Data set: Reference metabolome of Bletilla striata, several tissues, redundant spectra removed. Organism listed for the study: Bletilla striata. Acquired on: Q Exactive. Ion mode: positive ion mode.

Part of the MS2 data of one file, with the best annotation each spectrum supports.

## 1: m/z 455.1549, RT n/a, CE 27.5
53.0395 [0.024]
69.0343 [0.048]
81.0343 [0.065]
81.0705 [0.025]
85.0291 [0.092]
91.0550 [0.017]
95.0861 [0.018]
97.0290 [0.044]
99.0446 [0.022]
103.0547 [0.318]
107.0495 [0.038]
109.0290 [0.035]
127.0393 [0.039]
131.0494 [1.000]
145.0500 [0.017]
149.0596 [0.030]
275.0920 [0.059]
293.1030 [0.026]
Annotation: Composition C21H27O11+; not identified further. Confidence 0.99.
Assigned peaks: 275.0920 C15H15O5+; 131.0494 C9H7O+; 103.0547 C8H7+; 97.0290 C5H5O2+; 85.0291 C4H5O2+; 81.0343 C5H5O+; 69.0343 C4H5O+

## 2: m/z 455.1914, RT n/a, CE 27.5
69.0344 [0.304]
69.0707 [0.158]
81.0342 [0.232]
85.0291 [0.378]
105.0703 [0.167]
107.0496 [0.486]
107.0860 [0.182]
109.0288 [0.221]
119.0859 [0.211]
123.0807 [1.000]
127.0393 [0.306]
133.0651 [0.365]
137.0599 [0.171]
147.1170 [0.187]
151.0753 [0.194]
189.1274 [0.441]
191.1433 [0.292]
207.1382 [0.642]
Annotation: Composition C22H31O10+; not identified further. Confidence 0.99.
Assigned peaks: 207.1382 C13H19O2+; 191.1433 C13H19O+; 189.1274 C13H17O+; 151.0753 C9H11O2+; 147.1170 C11H15+; 137.0599 C8H9O2+; 133.0651 C9H9O+; 127.0393 C6H7O3+; 123.0807 C8H11O+; 119.0859 C9H11+; 109.0288 C6H5O2+; 107.0860 C8H11+; 107.0496 C7H7O+; 105.0703 C8H9+; 85.0291 C4H5O2+; 81.0342 C5H5O+; 69.0707 C5H9+; 69.0344 C4H5O+

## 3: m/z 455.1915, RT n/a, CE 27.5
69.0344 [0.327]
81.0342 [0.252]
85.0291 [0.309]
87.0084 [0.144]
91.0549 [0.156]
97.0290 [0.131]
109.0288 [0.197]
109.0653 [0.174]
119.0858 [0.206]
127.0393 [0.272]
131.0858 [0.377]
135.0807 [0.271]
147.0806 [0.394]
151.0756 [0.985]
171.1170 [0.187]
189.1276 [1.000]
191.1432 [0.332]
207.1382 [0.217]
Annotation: Composition C22H31O10+; not identified further. Confidence 0.99.
Assigned peaks: 207.1382 C13H19O2+; 191.1432 C13H19O+; 189.1276 C13H17O+; 171.1170 C13H15+; 151.0756 C9H11O2+; 147.0806 C10H11O+; 135.0807 C9H11O+; 131.0858 C10H11+; 127.0393 C6H7O3+; 119.0858 C9H11+; 109.0653 C7H9O+; 109.0288 C6H5O2+; 97.0290 C5H5O2+; 91.0549 C7H7+; 87.0084 C3H3O3+; 85.0291 C4H5O2+; 81.0342 C5H5O+; 69.0344 C4H5O+

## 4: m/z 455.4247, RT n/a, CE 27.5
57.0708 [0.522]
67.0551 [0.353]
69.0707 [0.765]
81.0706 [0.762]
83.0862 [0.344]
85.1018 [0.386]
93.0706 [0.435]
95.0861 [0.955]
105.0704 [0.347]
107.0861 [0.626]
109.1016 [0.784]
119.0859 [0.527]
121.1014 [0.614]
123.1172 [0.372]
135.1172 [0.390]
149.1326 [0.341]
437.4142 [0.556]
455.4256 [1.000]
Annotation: Composition C32H55O+; not identified further. Confidence 0.99.
Assigned peaks: 455.4256 C32H55O+ (precursor); 437.4142 C32H53+ loss of H2O; 149.1326 C11H17+; 135.1172 C10H15+; 123.1172 C9H15+; 121.1014 C9H13+; 119.0859 C9H11+; 109.1016 C8H13+; 107.0861 C8H11+; 105.0704 C8H9+; 95.0861 C7H11+; 93.0706 C7H9+; 85.1018 C6H13+; 83.0862 C6H11+; 81.0706 C6H9+; 69.0707 C5H9+; 67.0551 C5H7+; 57.0708 C4H9+

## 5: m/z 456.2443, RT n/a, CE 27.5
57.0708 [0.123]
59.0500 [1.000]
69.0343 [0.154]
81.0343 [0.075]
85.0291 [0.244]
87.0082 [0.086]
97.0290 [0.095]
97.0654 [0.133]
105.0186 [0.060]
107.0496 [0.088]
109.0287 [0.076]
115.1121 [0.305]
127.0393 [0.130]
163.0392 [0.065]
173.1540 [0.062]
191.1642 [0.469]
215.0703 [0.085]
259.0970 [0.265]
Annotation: Likely formula C19H34O11 ([M+NH4]+, ion C19H38NO11+). Confidence 0.95.
Assigned peaks: 215.0703 C13H11O3+; 191.1642 C10H23O3+; 173.1540 C10H21O2+; 163.0392 C9H7O3+; 127.0393 C6H7O3+; 115.1121 C7H15O+; 109.0287 C6H5O2+; 107.0496 C7H7O+; 105.0186 C3H5O4+; 97.0654 C6H9O+; 97.0290 C5H5O2+; 87.0082 C3H3O3+; 85.0291 C4H5O2+; 81.0343 C5H5O+; 69.0343 C4H5O+; 59.0500 C3H7O+; 57.0708 C4H9+

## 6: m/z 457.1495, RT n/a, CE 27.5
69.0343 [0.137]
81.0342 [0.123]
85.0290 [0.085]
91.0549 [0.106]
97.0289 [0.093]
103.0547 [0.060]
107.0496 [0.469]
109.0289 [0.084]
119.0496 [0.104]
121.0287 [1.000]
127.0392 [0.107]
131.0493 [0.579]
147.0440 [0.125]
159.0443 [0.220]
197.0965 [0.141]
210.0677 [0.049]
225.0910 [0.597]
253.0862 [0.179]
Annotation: Ion formula probably C24H25O9+. Confidence 0.87.
Assigned peaks: 253.0862 C16H13O3+; 225.0910 C15H13O2+; 197.0965 C14H13O+; 159.0443 C10H7O2+; 147.0440 C9H7O2+; 131.0493 C9H7O+; 127.0392 C6H7O3+; 121.0287 C7H5O2+; 119.0496 C8H7O+; 109.0289 C6H5O2+; 107.0496 C7H7O+; 103.0547 C8H7+; 97.0289 C5H5O2+; 91.0549 C7H7+; 85.0290 C4H5O2+; 81.0342 C5H5O+; 69.0343 C4H5O+

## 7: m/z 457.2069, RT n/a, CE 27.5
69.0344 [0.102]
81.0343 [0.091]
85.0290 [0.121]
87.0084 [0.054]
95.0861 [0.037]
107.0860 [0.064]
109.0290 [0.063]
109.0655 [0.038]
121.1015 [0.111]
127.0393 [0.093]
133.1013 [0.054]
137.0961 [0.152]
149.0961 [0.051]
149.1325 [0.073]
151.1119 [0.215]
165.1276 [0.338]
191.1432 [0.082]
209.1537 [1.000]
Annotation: Composition C22H33O10+; not identified further. Confidence 0.99.
Assigned peaks: 209.1537 C13H21O2+; 191.1432 C13H19O+; 165.1276 C11H17O+; 151.1119 C10H15O+; 149.1325 C11H17+; 149.0961 C10H13O+; 137.0961 C9H13O+; 133.1013 C10H13+; 127.0393 C6H7O3+; 121.1015 C9H13+; 109.0290 C6H5O2+; 107.0860 C8H11+; 87.0084 C3H3O3+; 85.0290 C4H5O2+; 81.0343 C5H5O+; 69.0344 C4H5O+

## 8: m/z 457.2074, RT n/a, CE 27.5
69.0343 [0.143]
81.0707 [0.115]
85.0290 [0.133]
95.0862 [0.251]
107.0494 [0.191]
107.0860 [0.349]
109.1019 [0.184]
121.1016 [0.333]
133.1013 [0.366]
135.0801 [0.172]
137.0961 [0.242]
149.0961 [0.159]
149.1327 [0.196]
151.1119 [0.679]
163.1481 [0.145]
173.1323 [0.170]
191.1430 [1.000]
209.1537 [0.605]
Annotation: Composition C22H33O10+; not identified further. Confidence 0.95.
Assigned peaks: 209.1537 C13H21O2+; 191.1430 C13H19O+; 173.1323 C13H17+; 163.1481 C12H19+; 151.1119 C10H15O+; 149.1327 C11H17+; 149.0961 C10H13O+; 137.0961 C9H13O+; 135.0801 C9H11O+; 133.1013 C10H13+; 121.1016 C9H13+; 109.1019 C8H13+; 107.0860 C8H11+; 107.0494 C7H7O+; 95.0862 C7H11+; 85.0290 C4H5O2+; 81.0707 C6H9+; 69.0343 C4H5O+

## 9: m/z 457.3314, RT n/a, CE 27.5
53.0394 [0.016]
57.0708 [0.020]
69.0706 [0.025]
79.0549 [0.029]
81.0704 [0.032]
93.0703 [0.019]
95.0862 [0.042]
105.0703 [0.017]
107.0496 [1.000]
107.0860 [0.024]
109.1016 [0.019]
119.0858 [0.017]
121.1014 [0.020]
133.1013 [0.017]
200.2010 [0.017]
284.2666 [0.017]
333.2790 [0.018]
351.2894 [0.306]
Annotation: Composition C29H45O4+; not identified further. Confidence 0.97.
Assigned peaks: 351.2894 C22H39O3+; 107.0496 C7H7O+; 95.0862 C7H11+

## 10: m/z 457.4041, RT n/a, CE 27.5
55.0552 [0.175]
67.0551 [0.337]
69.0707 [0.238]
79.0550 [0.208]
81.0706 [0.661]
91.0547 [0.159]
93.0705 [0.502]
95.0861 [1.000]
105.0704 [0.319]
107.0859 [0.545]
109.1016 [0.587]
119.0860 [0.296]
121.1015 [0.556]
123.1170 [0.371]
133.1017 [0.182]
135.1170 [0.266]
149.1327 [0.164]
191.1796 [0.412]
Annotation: Composition C31H53O2+; not identified further. Confidence 0.99.
Assigned peaks: 191.1796 C14H23+; 149.1327 C11H17+; 135.1170 C10H15+; 133.1017 C10H13+; 123.1170 C9H15+; 121.1015 C9H13+; 119.0860 C9H11+; 109.1016 C8H13+; 107.0859 C8H11+; 105.0704 C8H9+; 95.0861 C7H11+; 93.0705 C7H9+; 91.0547 C7H7+; 81.0706 C6H9+; 79.0550 C6H7+; 69.0707 C5H9+; 67.0551 C5H7+; 55.0552 C4H7+

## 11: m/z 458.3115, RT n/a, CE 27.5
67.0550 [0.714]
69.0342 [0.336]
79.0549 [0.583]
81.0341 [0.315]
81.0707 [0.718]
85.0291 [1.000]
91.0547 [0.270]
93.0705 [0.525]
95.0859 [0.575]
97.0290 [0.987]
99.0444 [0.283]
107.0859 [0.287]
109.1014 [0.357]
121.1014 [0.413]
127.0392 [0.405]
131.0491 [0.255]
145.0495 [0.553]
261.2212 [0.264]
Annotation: Likely formula C24H40O7 ([M+NH4]+, ion C24H44NO7+). Confidence 0.98.
Assigned peaks: 261.2212 C18H29O+; 145.0495 C6H9O4+; 131.0491 C9H7O+; 127.0392 C6H7O3+; 121.1014 C9H13+; 109.1014 C8H13+; 107.0859 C8H11+; 99.0444 C5H7O2+; 97.0290 C5H5O2+; 95.0859 C7H11+; 93.0705 C7H9+; 91.0547 C7H7+; 85.0291 C4H5O2+; 81.0707 C6H9+; 81.0341 C5H5O+; 79.0549 C6H7+; 69.0342 C4H5O+; 67.0550 C5H7+

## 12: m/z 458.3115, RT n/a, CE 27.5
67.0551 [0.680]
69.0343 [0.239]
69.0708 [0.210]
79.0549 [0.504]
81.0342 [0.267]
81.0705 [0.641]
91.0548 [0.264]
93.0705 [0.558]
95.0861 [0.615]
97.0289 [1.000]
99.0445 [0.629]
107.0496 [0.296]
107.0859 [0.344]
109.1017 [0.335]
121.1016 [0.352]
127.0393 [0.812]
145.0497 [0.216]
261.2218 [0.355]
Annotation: Likely formula C24H40O7 ([M+NH4]+, ion C24H44NO7+). Confidence 0.98.
Assigned peaks: 261.2218 C18H29O+; 145.0497 C6H9O4+; 127.0393 C6H7O3+; 121.1016 C9H13+; 109.1017 C8H13+; 107.0859 C8H11+; 107.0496 C7H7O+; 99.0445 C5H7O2+; 97.0289 C5H5O2+; 95.0861 C7H11+; 93.0705 C7H9+; 91.0548 C7H7+; 81.0705 C6H9+; 81.0342 C5H5O+; 79.0549 C6H7+; 69.0708 C5H9+; 69.0343 C4H5O+; 67.0551 C5H7+

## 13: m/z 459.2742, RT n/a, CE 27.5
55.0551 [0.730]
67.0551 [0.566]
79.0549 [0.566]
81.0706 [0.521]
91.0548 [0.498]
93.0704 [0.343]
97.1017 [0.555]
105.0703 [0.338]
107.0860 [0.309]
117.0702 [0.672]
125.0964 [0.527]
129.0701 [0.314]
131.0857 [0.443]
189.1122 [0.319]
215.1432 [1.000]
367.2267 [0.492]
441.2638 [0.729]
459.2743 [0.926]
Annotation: Composition C27H39O6+; not identified further. Confidence 0.95.
Assigned peaks: 459.2743 C27H39O6+ (precursor); 441.2638 C27H37O5+ loss of H2O; 215.1432 C15H19O+; 189.1122 C9H17O4+; 131.0857 C10H11+; 129.0701 C10H9+; 125.0964 C8H13O+; 117.0702 C9H9+; 107.0860 C8H11+; 105.0703 C8H9+; 97.1017 C7H13+; 93.0704 C7H9+; 91.0548 C7H7+; 81.0706 C6H9+; 79.0549 C6H7+; 67.0551 C5H7+; 55.0551 C4H7+

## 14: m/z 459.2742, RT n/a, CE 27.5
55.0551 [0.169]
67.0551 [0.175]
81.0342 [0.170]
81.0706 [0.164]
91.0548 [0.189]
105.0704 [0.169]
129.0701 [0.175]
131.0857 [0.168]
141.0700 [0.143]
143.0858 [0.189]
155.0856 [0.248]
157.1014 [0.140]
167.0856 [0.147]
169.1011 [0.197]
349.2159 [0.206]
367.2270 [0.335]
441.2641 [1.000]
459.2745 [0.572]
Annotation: Composition C27H39O6+; not identified further. Confidence 0.99.
Assigned peaks: 459.2745 C27H39O6+ (precursor); 441.2641 C27H37O5+ loss of H2O; 367.2270 C24H31O3+ loss of C3H8O3; 169.1011 C13H13+; 167.0856 C13H11+; 157.1014 C12H13+; 155.0856 C12H11+; 143.0858 C11H11+; 141.0700 C11H9+; 131.0857 C10H11+; 129.0701 C10H9+; 105.0704 C8H9+; 91.0548 C7H7+; 81.0706 C6H9+; 81.0342 C5H5O+; 67.0551 C5H7+; 55.0551 C4H7+

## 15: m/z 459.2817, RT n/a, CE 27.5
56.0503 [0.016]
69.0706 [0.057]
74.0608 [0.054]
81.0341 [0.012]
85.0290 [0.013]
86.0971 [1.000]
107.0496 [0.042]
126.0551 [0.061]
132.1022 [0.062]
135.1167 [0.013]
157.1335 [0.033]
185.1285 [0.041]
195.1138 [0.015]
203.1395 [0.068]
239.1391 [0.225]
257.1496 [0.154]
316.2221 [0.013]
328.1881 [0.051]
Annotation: Likely formula C21H38N4O7 ([M+H]+, ion C21H39N4O7+). Confidence 0.97.
Assigned peaks: 328.1881 C15H26N3O5+; 257.1496 C12H21N2O4+; 239.1391 C12H19N2O3+; 203.1395 C9H19N2O3+; 185.1285 C9H17N2O2+; 132.1022 C6H14NO2+; 126.0551 C6H8NO2+; 107.0496 C7H7O+; 86.0971 C5H12N+; 74.0608 C3H8NO+; 69.0706 C5H9+

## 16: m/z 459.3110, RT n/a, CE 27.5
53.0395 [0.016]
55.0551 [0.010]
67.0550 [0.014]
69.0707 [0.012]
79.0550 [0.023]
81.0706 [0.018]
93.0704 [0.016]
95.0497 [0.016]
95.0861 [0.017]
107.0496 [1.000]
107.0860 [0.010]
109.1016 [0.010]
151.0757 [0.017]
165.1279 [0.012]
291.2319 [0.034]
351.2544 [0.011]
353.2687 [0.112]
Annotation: Ion formula probably C28H43O5+. Confidence 0.89.
Assigned peaks: 353.2687 C21H37O4+; 107.0496 C7H7O+

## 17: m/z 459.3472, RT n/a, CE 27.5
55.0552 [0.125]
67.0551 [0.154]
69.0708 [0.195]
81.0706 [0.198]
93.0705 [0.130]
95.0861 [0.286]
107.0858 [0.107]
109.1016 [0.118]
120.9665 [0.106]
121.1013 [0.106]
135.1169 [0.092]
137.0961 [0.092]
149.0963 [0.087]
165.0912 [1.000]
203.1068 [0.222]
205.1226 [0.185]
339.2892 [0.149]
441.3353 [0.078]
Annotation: Likely formula C29H46O4 ([M+H]+, ion C29H47O4+). Confidence 0.77.
Chance of each structure for C29H46O4 [M+H]+: CC(=CCCC(C)CCCC(C)CCCC1(C)CCc2c(C)c(O)c(C)c(C)c2O1)C(=O)O (in silico) 0.09; Cc1c(C)c2c(c(C=O)c1O)CCC(C)(C(=O)CCC(C)CCCC(C)CCCC(C)C)O2 0.07; Cc1c(C)c2c(c(C)c1OCCCCC(=O)O)CCC(C)(C=CCC(C)CCCC(C)C)O2 0.04; not listed 0.80
Assigned peaks: 205.1226 C13H17O2+; 203.1068 C13H15O2+; 165.0912 C10H13O2+; 149.0963 C10H13O+; 137.0961 C9H13O+; 135.1169 C10H15+; 121.1013 C9H13+; 109.1016 C8H13+; 107.0858 C8H11+; 95.0861 C7H11+; 93.0705 C7H9+; 81.0706 C6H9+; 69.0708 C5H9+; 67.0551 C5H7+; 55.0552 C4H7+

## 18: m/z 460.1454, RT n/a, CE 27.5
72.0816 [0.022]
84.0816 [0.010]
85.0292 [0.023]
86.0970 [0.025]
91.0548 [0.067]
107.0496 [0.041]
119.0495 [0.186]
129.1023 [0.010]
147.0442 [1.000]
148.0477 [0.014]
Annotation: Likely formula C19H22O12 ([M+NH4]+, ion C19H26NO12+). Confidence 0.89.
Assigned peaks: 147.0442 C9H7O2+; 119.0495 C8H7O+; 107.0496 C7H7O+; 91.0548 C7H7+

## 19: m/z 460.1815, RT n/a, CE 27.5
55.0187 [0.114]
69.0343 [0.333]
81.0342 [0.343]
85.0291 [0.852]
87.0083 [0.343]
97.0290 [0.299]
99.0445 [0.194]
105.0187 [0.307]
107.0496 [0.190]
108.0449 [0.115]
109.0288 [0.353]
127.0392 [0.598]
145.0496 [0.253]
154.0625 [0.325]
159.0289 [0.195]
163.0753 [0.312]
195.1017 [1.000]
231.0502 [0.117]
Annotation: Likely formula C20H26O11 ([M+NH4]+, ion C20H30NO11+). Confidence 1.00.
Chance of each structure for C20H26O11 [M+NH4]+: C=CCc1cc(OC)c(OC2OC(COC(=O)CC(=O)O)C(O)C(O)C2O)c(OC)c1 (in silico) 0.11; not listed 0.89
Assigned peaks: 231.0502 C9H11O7+; 195.1017 C11H15O3+; 163.0753 C10H11O2+; 159.0289 C6H7O5+; 154.0625 C8H10O3+•; 145.0496 C6H9O4+; 127.0392 C6H7O3+; 109.0288 C6H5O2+; 107.0496 C7H7O+; 105.0187 C3H5O4+; 99.0445 C5H7O2+; 97.0290 C5H5O2+; 87.0083 C3H3O3+; 85.0291 C4H5O2+; 81.0342 C5H5O+; 69.0343 C4H5O+; 55.0187 C3H3O+

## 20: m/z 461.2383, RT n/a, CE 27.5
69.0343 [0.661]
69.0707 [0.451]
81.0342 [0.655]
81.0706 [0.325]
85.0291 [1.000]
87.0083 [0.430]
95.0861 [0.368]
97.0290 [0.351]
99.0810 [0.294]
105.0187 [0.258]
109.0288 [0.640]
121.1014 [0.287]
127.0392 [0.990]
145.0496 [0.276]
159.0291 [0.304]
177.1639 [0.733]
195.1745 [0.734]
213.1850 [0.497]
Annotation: Composition C22H37O10+; not identified further. Confidence 0.99.
Assigned peaks: 213.1850 C13H25O2+; 195.1745 C13H23O+; 177.1639 C13H21+; 159.0291 C6H7O5+; 145.0496 C6H9O4+; 127.0392 C6H7O3+; 121.1014 C9H13+; 109.0288 C6H5O2+; 105.0187 C3H5O4+; 99.0810 C6H11O+; 97.0290 C5H5O2+; 95.0861 C7H11+; 87.0083 C3H3O3+; 85.0291 C4H5O2+; 81.0706 C6H9+; 81.0342 C5H5O+; 69.0707 C5H9+; 69.0343 C4H5O+

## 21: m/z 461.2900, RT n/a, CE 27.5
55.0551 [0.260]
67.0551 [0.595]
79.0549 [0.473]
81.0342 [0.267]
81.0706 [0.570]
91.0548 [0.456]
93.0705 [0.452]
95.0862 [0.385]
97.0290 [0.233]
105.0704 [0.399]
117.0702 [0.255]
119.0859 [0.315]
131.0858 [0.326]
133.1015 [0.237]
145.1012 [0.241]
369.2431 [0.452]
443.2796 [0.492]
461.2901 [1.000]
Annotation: Composition C27H41O6+; not identified further. Confidence 0.97.
Assigned peaks: 461.2901 C27H41O6+ (precursor); 443.2796 C27H39O5+ loss of H2O; 369.2431 C24H33O3+ loss of C3H8O3; 145.1012 C11H13+; 133.1015 C10H13+; 131.0858 C10H11+; 119.0859 C9H11+; 117.0702 C9H9+; 105.0704 C8H9+; 97.0290 C5H5O2+; 95.0862 C7H11+; 93.0705 C7H9+; 91.0548 C7H7+; 81.0706 C6H9+; 81.0342 C5H5O+; 79.0549 C6H7+; 67.0551 C5H7+; 55.0551 C4H7+

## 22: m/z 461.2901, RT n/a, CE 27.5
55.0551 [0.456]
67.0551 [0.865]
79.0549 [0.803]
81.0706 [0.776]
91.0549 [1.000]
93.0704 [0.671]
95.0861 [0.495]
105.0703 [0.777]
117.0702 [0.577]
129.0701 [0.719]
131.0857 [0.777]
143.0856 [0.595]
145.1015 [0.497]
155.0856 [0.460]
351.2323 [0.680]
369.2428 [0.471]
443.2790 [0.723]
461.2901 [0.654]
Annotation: Composition C27H41O6+; not identified further. Confidence 0.99.
Assigned peaks: 461.2901 C27H41O6+ (precursor); 369.2428 C24H33O3+ loss of C3H8O3; 351.2323 C24H31O2+; 155.0856 C12H11+; 145.1015 C11H13+; 143.0856 C11H11+; 131.0857 C10H11+; 129.0701 C10H9+; 117.0702 C9H9+; 105.0703 C8H9+; 95.0861 C7H11+; 93.0704 C7H9+; 91.0549 C7H7+; 81.0706 C6H9+; 79.0549 C6H7+; 67.0551 C5H7+; 55.0551 C4H7+

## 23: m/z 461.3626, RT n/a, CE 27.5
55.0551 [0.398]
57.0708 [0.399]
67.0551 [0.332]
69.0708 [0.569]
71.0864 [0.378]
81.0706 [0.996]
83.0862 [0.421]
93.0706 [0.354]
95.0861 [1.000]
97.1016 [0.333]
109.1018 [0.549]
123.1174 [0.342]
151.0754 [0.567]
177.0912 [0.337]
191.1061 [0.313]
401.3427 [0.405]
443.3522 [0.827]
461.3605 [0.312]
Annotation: Composition C29H49O4+; not identified further. Confidence 0.99.
Assigned peaks: 461.3605 C29H49O4+ (precursor); 443.3522 C29H47O3+ loss of H2O; 401.3427 C27H45O2+ loss of C2H4O2; 177.0912 C11H13O2+; 151.0754 C9H11O2+; 123.1174 C9H15+; 109.1018 C8H13+; 97.1016 C7H13+; 95.0861 C7H11+; 93.0706 C7H9+; 83.0862 C6H11+; 81.0706 C6H9+; 71.0864 C5H11+; 69.0708 C5H9+; 67.0551 C5H7+; 57.0708 C4H9+; 55.0551 C4H7+

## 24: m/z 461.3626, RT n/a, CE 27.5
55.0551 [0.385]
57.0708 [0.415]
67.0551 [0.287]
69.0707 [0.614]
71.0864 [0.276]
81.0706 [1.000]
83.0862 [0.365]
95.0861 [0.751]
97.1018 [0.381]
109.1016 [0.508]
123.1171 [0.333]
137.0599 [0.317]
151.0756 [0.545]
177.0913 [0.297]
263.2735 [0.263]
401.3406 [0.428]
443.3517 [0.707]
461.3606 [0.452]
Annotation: Composition C29H49O4+; not identified further. Confidence 0.99.
Assigned peaks: 461.3606 C29H49O4+ (precursor); 263.2735 C19H35+; 177.0913 C11H13O2+; 151.0756 C9H11O2+; 137.0599 C8H9O2+; 123.1171 C9H15+; 109.1016 C8H13+; 97.1018 C7H13+; 95.0861 C7H11+; 83.0862 C6H11+; 81.0706 C6H9+; 71.0864 C5H11+; 69.0707 C5H9+; 67.0551 C5H7+; 57.0708 C4H9+; 55.0551 C4H7+

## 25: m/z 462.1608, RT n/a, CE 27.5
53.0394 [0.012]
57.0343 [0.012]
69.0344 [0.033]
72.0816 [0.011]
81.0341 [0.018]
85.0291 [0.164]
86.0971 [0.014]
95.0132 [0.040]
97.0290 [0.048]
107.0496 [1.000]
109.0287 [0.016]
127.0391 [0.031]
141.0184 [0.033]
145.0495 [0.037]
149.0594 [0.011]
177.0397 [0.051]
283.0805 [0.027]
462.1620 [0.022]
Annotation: Ion formula probably C19H28NO12+. Confidence 0.53.
Assigned peaks: 462.1620 C19H28NO12+ (precursor); 177.0397 C6H9O6+; 107.0496 C7H7O+; 97.0290 C5H5O2+; 95.0132 C5H3O2+; 85.0291 C4H5O2+

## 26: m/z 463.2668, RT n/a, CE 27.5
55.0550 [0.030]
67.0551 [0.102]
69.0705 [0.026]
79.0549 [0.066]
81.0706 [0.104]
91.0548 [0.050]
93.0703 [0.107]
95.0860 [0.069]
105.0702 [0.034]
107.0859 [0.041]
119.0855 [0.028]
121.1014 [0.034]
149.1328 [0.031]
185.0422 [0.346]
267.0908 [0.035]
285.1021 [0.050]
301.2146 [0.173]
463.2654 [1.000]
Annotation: Likely formula C24H40O7 ([M+Na]+, ion C24H40NaO7+). Confidence 0.98.
Assigned peaks: 463.2654 C24H40NaO7+ (precursor); 301.2146 C18H30NaO2+; 185.0422 C6H10NaO5+; 149.1328 C11H17+; 121.1014 C9H13+; 119.0855 C9H11+; 107.0859 C8H11+; 105.0702 C8H9+; 95.0860 C7H11+; 93.0703 C7H9+; 91.0548 C7H7+; 81.0706 C6H9+; 79.0549 C6H7+; 69.0705 C5H9+; 67.0551 C5H7+; 55.0550 C4H7+

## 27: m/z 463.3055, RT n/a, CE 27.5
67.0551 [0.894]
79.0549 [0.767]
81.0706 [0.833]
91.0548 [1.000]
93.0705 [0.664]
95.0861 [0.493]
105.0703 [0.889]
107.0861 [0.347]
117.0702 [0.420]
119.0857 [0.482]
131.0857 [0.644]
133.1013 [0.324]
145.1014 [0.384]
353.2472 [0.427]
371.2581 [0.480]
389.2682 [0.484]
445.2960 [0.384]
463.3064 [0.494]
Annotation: Composition C27H43O6+; not identified further. Confidence 0.93.
Assigned peaks: 463.3064 C27H43O6+ (precursor); 445.2960 C27H41O5+ loss of H2O; 371.2581 C24H35O3+ loss of C3H8O3; 145.1014 C11H13+; 133.1013 C10H13+; 131.0857 C10H11+; 119.0857 C9H11+; 117.0702 C9H9+; 107.0861 C8H11+; 105.0703 C8H9+; 95.0861 C7H11+; 93.0705 C7H9+; 91.0548 C7H7+; 81.0706 C6H9+; 79.0549 C6H7+; 67.0551 C5H7+

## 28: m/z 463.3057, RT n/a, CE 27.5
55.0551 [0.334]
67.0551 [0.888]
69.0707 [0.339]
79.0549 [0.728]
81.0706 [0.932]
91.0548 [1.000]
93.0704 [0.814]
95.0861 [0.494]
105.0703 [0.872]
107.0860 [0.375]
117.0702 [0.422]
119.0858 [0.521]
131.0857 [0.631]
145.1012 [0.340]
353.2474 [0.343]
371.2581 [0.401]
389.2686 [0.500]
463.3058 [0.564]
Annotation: Composition C27H43O6+; not identified further. Confidence 0.93.
Assigned peaks: 463.3058 C27H43O6+ (precursor); 389.2686 C24H37O4+ loss of C3H6O2; 371.2581 C24H35O3+ loss of C3H8O3; 145.1012 C11H13+; 131.0857 C10H11+; 119.0858 C9H11+; 117.0702 C9H9+; 107.0860 C8H11+; 105.0703 C8H9+; 95.0861 C7H11+; 93.0704 C7H9+; 91.0548 C7H7+; 81.0706 C6H9+; 79.0549 C6H7+; 69.0707 C5H9+; 67.0551 C5H7+; 55.0551 C4H7+

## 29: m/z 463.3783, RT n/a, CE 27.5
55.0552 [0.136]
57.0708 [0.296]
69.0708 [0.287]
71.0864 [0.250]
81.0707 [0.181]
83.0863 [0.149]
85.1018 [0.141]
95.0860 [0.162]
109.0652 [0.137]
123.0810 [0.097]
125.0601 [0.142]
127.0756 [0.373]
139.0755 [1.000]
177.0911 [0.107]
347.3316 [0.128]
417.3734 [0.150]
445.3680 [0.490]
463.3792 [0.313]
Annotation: Composition C29H51O4+; not identified further. Confidence 0.98.
Assigned peaks: 463.3792 C29H51O4+ (precursor); 445.3680 C29H49O3+ loss of H2O; 417.3734 C28H49O2+ loss of CH2O2; 347.3316 C24H43O+; 177.0911 C11H13O2+; 139.0755 C8H11O2+; 127.0756 C7H11O2+; 125.0601 C7H9O2+; 123.0810 C8H11O+; 109.0652 C7H9O+; 95.0860 C7H11+; 85.1018 C6H13+; 83.0863 C6H11+; 81.0707 C6H9+; 71.0864 C5H11+; 69.0708 C5H9+; 57.0708 C4H9+; 55.0552 C4H7+
